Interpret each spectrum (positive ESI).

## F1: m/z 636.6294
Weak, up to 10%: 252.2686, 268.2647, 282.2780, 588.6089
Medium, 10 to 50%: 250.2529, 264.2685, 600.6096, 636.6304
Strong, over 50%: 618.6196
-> Level 3: Cer 41:1;O2 | C41H81NO3 | [M+H]+. Sum composition; the individual chains are not resolved. Retention time: 522 s.
Peaks:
- 250.2529 C17H32N+
- 264.2685 C18H34N+
- 282.2780 C18H36NO+
- 600.6096 C41H78NO+
- 618.6196 C41H80NO2+
- 636.6304 C41H82NO3+ (precursor)

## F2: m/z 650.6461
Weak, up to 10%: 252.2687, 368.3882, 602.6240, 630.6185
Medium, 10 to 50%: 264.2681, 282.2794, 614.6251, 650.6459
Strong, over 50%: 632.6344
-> Lipid: Cer 18:1;O2/24:0 (C42H83NO3, [M+H]+). Double-bond positions are not determined. Retention time: 532 s.
Peaks:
- 252.2687 C17H34N+
- 264.2681 C18H34N+
- 282.2794 C18H36NO+
- 602.6240 C41H80NO+
- 614.6251 C42H80NO+
- 632.6344 C42H82NO2+
- 650.6459 C42H84NO3+ (precursor)

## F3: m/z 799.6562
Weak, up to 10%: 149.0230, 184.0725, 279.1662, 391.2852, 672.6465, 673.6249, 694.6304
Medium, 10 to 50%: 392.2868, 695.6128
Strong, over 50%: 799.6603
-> No annotation. Retention time: 534 s.

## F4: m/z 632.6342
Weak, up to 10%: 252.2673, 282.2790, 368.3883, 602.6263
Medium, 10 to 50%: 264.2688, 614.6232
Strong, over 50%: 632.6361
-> Ion formula C42H82NO2+; adduct and structure open. Retention time: 534 s.
Peaks:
- 252.2673 C17H34N+
- 264.2688 C18H34N+
- 282.2790 C18H36NO+
- 602.6263 C41H80NO+
- 614.6232 C42H80NO+
- 632.6361 C42H82NO2+ (precursor)

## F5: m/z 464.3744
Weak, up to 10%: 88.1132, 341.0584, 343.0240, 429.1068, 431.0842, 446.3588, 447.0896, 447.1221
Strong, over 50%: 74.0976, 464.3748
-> Not annotated. Retention time: 537 s.

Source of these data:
Sample origin: Homo sapiens
Study design: Plasma from bariatric weight loss clinic patients with different glycemic status (normoglycemic, pre-diabetic, diabetic) and with or without neuropathy was profiled by untargeted metabolomics. The design allows comparing glycemic groups and neuropathy status.
Clinical group: pre-diabetic
Method: reversed-phase LC-MS positive mode QTOF
Material: plasma
Neuropathy: absent
Dataset: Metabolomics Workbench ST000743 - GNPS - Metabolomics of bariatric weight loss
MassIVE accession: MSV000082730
